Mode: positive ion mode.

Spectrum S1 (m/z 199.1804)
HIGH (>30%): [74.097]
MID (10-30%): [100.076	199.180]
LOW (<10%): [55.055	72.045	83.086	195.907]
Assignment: Ion C11H23N2O+, likely [M+H]+ of C11H22N2O; structure open. Likely class: Organic carbonic acids and derivatives. Retention time: 447 s.
Assigned peaks: 72.045 C3H6NO+; 74.097 C4H12N+; 83.086 C6H11+; 100.076 C5H10NO+ (C6H13N lost); 199.180 C11H23N2O+ (precursor)
Possible structures for C11H22N2O [M+H]+ (probability): 3-cyclohexyl-1,1-diethylurea, CCN(CC)C(=O)NC1CCCCC1, p=20%; something else, p=80%

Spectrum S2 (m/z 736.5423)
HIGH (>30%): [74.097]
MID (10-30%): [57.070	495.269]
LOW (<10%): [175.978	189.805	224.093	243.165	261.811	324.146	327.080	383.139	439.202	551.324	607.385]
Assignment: No annotation. Retention time: 447 s.

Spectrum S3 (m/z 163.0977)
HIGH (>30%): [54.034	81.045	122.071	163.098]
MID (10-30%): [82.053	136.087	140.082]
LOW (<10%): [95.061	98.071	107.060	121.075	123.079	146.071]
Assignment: Ion formula C8H11N4+; adduct and structure open. Retention time: 450 s.
Assigned peaks: 54.034 C3H4N+; 81.045 C4H5N2+ (C4H6N2 lost); 95.061 C5H7N2+ (C3H4N2 lost); 98.071 C4H8N3+ (C4H3N lost); 122.071 C6H8N3+ (C2H3N lost); 136.087 C7H10N3+ (HCN lost); 163.098 C8H11N4+ (precursor)

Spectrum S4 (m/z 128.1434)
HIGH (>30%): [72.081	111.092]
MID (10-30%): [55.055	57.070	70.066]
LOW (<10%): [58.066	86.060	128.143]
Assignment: Ion C8H18N+, likely [M+H]+ of C8H17N; structure open. Likely class: Organonitrogen compounds. Retention time: 451 s.
Assigned peaks: 55.055 C4H7+ (C4H11N lost); 57.070 C4H9+ (C4H9N lost); 58.066 C3H8N+ (C5H10 lost); 70.066 C4H8N+ (C4H10 lost); 72.081 C4H10N+ (C4H8 lost); 128.143 C8H18N+ (precursor)

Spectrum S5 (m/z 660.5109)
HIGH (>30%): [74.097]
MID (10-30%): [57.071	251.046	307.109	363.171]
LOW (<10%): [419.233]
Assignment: No confident match or formula. Retention time: 454 s.

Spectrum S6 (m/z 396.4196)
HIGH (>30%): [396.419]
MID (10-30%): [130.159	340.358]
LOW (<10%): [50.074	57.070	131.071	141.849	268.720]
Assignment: Ion formula C26H54NO+; adduct and structure open. Retention time: 451 s.
Assigned peaks: 57.070 C4H9+; 130.159 C8H20N+; 340.358 C22H46NO+ (C4H8 lost); 396.419 C26H54NO+ (precursor)
Possible structures for C26H53NO [M+H]+ (probability): N,N-dibutyloctadecanamide, CCCCCCCCCCCCCCCCCC(=O)N(CCCC)CCCC, p=27%; 16-methyl-N-octylheptadecanamide, CCCCCCCCNC(=O)CCCCCCCCCCCCCCC(C)C, p=14%; N,N-bis(2-methylpropyl)octadecanamide, CCCCCCCCCCCCCCCCCC(=O)N(CC(C)C)CC(C)C, p=10%; N-(2-methylpropyl)docosanamide, CCCCCCCCCCCCCCCCCCCCCC(=O)NCC(C)C, p=6%; N,N-bis(2-ethylhexyl)decanamide, CCCCCCCCCC(=O)N(CC(CC)CCCC)CC(CC)CCCC, p=3%; something else, p=40%

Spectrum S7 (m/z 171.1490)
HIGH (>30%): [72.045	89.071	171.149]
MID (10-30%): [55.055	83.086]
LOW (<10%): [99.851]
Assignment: Ion C9H19N2O+, likely [M+H]+ of C9H18N2O; structure open. Retention time: 444 s.
Assigned peaks: 55.055 C4H7+; 72.045 C3H6NO+ (C6H13N lost); 83.086 C6H11+ (C3H8N2O lost); 89.071 C3H9N2O+ (C6H10 lost); 171.149 C9H19N2O+ (precursor)
Possible structures for C9H18N2O [M+H]+ (probability): 3-Cyclohexyl-1,1-dimethylurea, CN(C)C(=O)NC1CCCCC1, p=28%; something else, p=72%

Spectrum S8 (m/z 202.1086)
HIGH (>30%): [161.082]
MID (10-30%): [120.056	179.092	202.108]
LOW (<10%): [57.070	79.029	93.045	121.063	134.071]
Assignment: Ion formula C10H12N5+; adduct and structure open. Retention time: 449 s.
Assigned peaks: 79.029 C4H3N2+; 93.045 C5H5N2+; 120.056 C6H6N3+ (C4H6N2 lost); 134.071 C7H8N3+ (C3H4N2 lost); 161.082 C8H9N4+ (C2H3N lost); 202.108 C10H12N5+ (precursor)

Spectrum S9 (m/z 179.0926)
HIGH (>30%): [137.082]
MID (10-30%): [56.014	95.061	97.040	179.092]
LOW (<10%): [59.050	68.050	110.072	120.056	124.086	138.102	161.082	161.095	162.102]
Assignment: Ion formula C8H11N4O+; adduct and structure open. Retention time: 449 s.
Assigned peaks: 56.014 C2H2NO+; 59.050 C3H7O+; 68.050 C4H6N+; 95.061 C5H7N2+ (C3H4N2O lost); 97.040 C4H5N2O+ (C4H6N2 lost); 120.056 C6H6N3+ (C2H5NO lost); 137.082 C6H9N4+ (C2H2O lost); 179.092 C8H11N4O+ (precursor)

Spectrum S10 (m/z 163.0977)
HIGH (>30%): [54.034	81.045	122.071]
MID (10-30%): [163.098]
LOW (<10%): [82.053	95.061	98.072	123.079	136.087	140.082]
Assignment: Ion formula C8H11N4+; adduct and structure open. Retention time: 445 s.
Assigned peaks: 54.034 C3H4N+; 81.045 C4H5N2+ (C4H6N2 lost); 95.061 C5H7N2+ (C3H4N2 lost); 122.071 C6H8N3+ (C2H3N lost); 136.087 C7H10N3+ (HCN lost); 163.098 C8H11N4+ (precursor)

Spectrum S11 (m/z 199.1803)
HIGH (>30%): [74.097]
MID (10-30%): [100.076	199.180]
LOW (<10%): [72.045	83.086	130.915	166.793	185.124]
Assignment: Ion C11H23N2O+, likely [M+H]+ of C11H22N2O; structure open. Likely class: Organic carbonic acids and derivatives. Retention time: 458 s.
Assigned peaks: 72.045 C3H6NO+; 74.097 C4H12N+; 83.086 C6H11+; 100.076 C5H10NO+ (C6H13N lost); 199.180 C11H23N2O+ (precursor)
Possible structures for C11H22N2O [M+H]+ (probability): 3-cyclohexyl-1,1-diethylurea, CCN(CC)C(=O)NC1CCCCC1, p=20%; something else, p=80%

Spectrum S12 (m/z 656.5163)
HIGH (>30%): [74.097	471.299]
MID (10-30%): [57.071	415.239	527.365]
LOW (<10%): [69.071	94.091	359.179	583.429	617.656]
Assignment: No annotation. Retention time: 450 s.

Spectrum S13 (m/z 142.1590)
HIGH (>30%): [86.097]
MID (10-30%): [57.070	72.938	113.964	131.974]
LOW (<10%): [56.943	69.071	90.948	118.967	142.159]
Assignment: Ion formula C9H20N+; adduct and structure open. Retention time: 458 s.
Assigned peaks: 57.070 C4H9+ (C5H11N lost); 69.071 C5H9+ (C4H11N lost); 86.097 C5H12N+ (C4H8 lost); 142.159 C9H20N+ (precursor)

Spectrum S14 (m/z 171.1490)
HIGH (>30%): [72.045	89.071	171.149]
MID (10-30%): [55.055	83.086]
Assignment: Ion C9H19N2O+, likely [M+H]+ of C9H18N2O; structure open. Retention time: 450 s.
Assigned peaks: 55.055 C4H7+; 72.045 C3H6NO+ (C6H13N lost); 83.086 C6H11+ (C3H8N2O lost); 89.071 C3H9N2O+ (C6H10 lost); 171.149 C9H19N2O+ (precursor)
Possible structures for C9H18N2O [M+H]+ (probability): 3-Cyclohexyl-1,1-dimethylurea, CN(C)C(=O)NC1CCCCC1, p=28%; something else, p=72%

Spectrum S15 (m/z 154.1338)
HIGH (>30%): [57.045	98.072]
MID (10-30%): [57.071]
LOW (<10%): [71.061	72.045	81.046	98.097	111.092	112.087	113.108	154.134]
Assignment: Ion C8H16N3+, likely [M+H]+ of C8H15N3; structure open. Retention time: 450 s.
Assigned peaks: 57.045 C2H5N2+ (C6H11N lost); 57.071 C4H9+ (C4H7N3 lost); 81.046 C4H5N2+ (C4H11N lost); 98.072 C4H8N3+ (C4H8 lost); 98.097 C6H12N+ (C2H4N2 lost); 112.087 C5H10N3+ (C3H6 lost); 154.134 C8H16N3+ (precursor)

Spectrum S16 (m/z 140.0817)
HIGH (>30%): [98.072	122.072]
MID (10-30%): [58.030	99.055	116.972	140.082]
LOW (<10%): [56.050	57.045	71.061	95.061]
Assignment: Ion C6H10N3O+, likely [M+H]+ of C6H9N3O; structure open. Likely class: Organonitrogen compounds. Retention time: 456 s.
Assigned peaks: 56.050 C3H6N+ (C3H4N2O lost); 57.045 C2H5N2+ (C4H5NO lost); 58.030 C2H4NO+ (C4H6N2 lost); 71.061 C3H7N2+ (C3H3NO lost); 95.061 C5H7N2+ (CH3NO lost); 98.072 C4H8N3+ (C2H2O lost); 99.055 C4H7N2O+ (C2H3N lost); 122.072 C6H8N3+ (H2O lost); 140.082 C6H10N3O+ (precursor)
Possible structures for C6H9N3O [M+H]+ (probability): N-(1-methylpyrazol-4-yl)acetamide, CC(=O)Nc1cnn(C)c1, p=7%; N-(2-methyl-1H-imidazol-5-yl)acetamide, CC(=O)Nc1cnc(C)[nH]1, p=6%; something else, p=87%

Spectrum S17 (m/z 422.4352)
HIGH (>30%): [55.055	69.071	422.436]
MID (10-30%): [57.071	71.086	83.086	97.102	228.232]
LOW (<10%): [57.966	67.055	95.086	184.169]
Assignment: Ion formula C28H56NO+; adduct and structure open. Retention time: 451 s.
Assigned peaks: 55.055 C4H7+; 57.071 C4H9+; 67.055 C5H7+; 69.071 C5H9+; 71.086 C5H11+; 83.086 C6H11+; 95.086 C7H11+; 97.102 C7H13+; 184.169 C11H22NO+; 228.232 C14H30NO+; 422.436 C28H56NO+ (precursor)

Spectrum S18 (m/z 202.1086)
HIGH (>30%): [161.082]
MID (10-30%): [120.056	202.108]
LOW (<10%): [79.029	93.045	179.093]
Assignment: Ion formula C10H12N5+; adduct and structure open. Retention time: 456 s.
Assigned peaks: 79.029 C4H3N2+; 93.045 C5H5N2+; 120.056 C6H6N3+ (C4H6N2 lost); 161.082 C8H9N4+ (C2H3N lost); 202.108 C10H12N5+ (precursor)

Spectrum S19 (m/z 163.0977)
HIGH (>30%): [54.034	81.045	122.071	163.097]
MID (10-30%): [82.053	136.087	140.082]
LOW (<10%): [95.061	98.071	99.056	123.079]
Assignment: Ion formula C8H11N4+; adduct and structure open. Retention time: 455 s.
Assigned peaks: 54.034 C3H4N+; 81.045 C4H5N2+ (C4H6N2 lost); 95.061 C5H7N2+ (C3H4N2 lost); 98.071 C4H8N3+ (C4H3N lost); 122.071 C6H8N3+ (C2H3N lost); 136.087 C7H10N3+ (HCN lost); 163.097 C8H11N4+ (precursor)

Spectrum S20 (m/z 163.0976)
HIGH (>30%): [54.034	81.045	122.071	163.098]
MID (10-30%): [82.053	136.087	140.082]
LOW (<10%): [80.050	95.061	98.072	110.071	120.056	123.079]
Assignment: Ion formula C8H11N4+; adduct and structure open. Retention time: 460 s.
Assigned peaks: 54.034 C3H4N+; 81.045 C4H5N2+ (C4H6N2 lost); 122.071 C6H8N3+ (C2H3N lost); 136.087 C7H10N3+ (HCN lost); 163.098 C8H11N4+ (precursor)

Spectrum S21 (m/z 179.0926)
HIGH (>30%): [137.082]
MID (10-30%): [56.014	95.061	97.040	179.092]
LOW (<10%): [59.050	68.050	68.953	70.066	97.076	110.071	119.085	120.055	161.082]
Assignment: Ion formula C8H11N4O+; adduct and structure open. Retention time: 455 s.
Assigned peaks: 56.014 C2H2NO+; 68.050 C4H6N+; 95.061 C5H7N2+ (C3H4N2O lost); 97.040 C4H5N2O+ (C4H6N2 lost); 120.055 C6H6N3+ (C2H5NO lost); 137.082 C6H9N4+ (C2H2O lost); 161.082 C8H9N4+ (H2O lost); 179.092 C8H11N4O+ (precursor)

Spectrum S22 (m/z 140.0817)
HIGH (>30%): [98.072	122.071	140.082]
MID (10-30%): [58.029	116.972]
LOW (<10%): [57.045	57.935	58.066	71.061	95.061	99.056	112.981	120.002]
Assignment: Ion C6H10N3O+, likely [M+H]+ of C6H9N3O; structure open. Likely class: Organonitrogen compounds. Retention time: 450 s.
Assigned peaks: 57.045 C2H5N2+ (C4H5NO lost); 58.029 C2H4NO+ (C4H6N2 lost); 71.061 C3H7N2+ (C3H3NO lost); 95.061 C5H7N2+ (CH3NO lost); 98.072 C4H8N3+ (C2H2O lost); 99.056 C4H7N2O+ (C2H3N lost); 122.071 C6H8N3+ (H2O lost); 140.082 C6H10N3O+ (precursor)
Possible structures for C6H9N3O [M+H]+ (probability): N-(1-methylpyrazol-4-yl)acetamide, CC(=O)Nc1cnn(C)c1, p=7%; N-(2-methyl-1H-imidazol-5-yl)acetamide, CC(=O)Nc1cnc(C)[nH]1, p=6%; something else, p=87%

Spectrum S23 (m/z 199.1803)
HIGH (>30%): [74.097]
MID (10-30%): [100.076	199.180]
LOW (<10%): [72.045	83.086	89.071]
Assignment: Ion C11H23N2O+, likely [M+H]+ of C11H22N2O; structure open. Likely class: Organic carbonic acids and derivatives. Retention time: 453 s.
Assigned peaks: 72.045 C3H6NO+; 74.097 C4H12N+; 83.086 C6H11+; 100.076 C5H10NO+ (C6H13N lost); 199.180 C11H23N2O+ (precursor)
Possible structures for C11H22N2O [M+H]+ (probability): 3-cyclohexyl-1,1-diethylurea, CCN(CC)C(=O)NC1CCCCC1, p=20%; something else, p=80%

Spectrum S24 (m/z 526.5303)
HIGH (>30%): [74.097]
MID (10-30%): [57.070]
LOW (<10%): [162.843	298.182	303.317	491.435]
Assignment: Unknown. Retention time: 459 s.

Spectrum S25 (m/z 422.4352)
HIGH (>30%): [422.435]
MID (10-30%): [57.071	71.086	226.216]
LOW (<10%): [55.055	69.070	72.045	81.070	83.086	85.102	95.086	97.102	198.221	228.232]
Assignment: Ion formula C28H56NO+; adduct and structure open. Retention time: 446 s.
Assigned peaks: 55.055 C4H7+; 57.071 C4H9+; 69.070 C5H9+; 71.086 C5H11+; 72.045 C3H6NO+; 81.070 C6H9+; 83.086 C6H11+; 85.102 C6H13+; 95.086 C7H11+; 97.102 C7H13+; 198.221 C13H28N+; 226.216 C14H28NO+; 228.232 C14H30NO+; 422.435 C28H56NO+ (precursor)

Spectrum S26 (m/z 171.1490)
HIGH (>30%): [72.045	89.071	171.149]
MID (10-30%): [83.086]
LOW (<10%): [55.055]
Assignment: Ion C9H19N2O+, likely [M+H]+ of C9H18N2O; structure open. Retention time: 455 s.
Assigned peaks: 55.055 C4H7+; 72.045 C3H6NO+ (C6H13N lost); 83.086 C6H11+ (C3H8N2O lost); 89.071 C3H9N2O+ (C6H10 lost); 171.149 C9H19N2O+ (precursor)
Possible structures for C9H18N2O [M+H]+ (probability): 3-Cyclohexyl-1,1-dimethylurea, CN(C)C(=O)NC1CCCCC1, p=28%; something else, p=72%

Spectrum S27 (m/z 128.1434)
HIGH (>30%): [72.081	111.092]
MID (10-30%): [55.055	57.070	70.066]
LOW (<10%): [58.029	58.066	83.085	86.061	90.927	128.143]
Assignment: Ion C8H18N+, likely [M+H]+ of C8H17N; structure open. Likely class: Organonitrogen compounds. Retention time: 457 s.
Assigned peaks: 55.055 C4H7+ (C4H11N lost); 57.070 C4H9+ (C4H9N lost); 58.066 C3H8N+ (C5H10 lost); 70.066 C4H8N+ (C4H10 lost); 72.081 C4H10N+ (C4H8 lost); 128.143 C8H18N+ (precursor)

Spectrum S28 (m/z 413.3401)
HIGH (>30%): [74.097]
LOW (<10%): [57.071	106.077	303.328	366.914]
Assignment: Not annotated. Retention time: 457 s.

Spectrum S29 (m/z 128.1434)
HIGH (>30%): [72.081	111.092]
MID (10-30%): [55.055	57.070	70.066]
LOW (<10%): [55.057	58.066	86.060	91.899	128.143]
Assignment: Ion C8H18N+, likely [M+H]+ of C8H17N; structure open. Likely class: Organonitrogen compounds. Retention time: 446 s.
Assigned peaks: 55.055 C4H7+ (C4H11N lost); 57.070 C4H9+ (C4H9N lost); 58.066 C3H8N+ (C5H10 lost); 70.066 C4H8N+ (C4H10 lost); 72.081 C4H10N+ (C4H8 lost); 128.143 C8H18N+ (precursor)

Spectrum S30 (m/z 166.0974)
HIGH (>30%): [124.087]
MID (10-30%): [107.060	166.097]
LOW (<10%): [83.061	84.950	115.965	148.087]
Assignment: Ion C8H12N3O+, likely [M+H]+ of C8H11N3O; structure open. Retention time: 450 s.
Assigned peaks: 83.061 C4H7N2+ (C4H5NO lost); 107.060 C6H7N2+ (C2H5NO lost); 124.087 C6H10N3+ (C2H2O lost); 148.087 C8H10N3+ (H2O lost); 166.097 C8H12N3O+ (precursor)

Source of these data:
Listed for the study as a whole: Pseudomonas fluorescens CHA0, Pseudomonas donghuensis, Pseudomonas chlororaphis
MS platform: Q Exactive HF
Preparation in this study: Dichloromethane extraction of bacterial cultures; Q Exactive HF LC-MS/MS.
This injection: extract: dichloromethane
Title: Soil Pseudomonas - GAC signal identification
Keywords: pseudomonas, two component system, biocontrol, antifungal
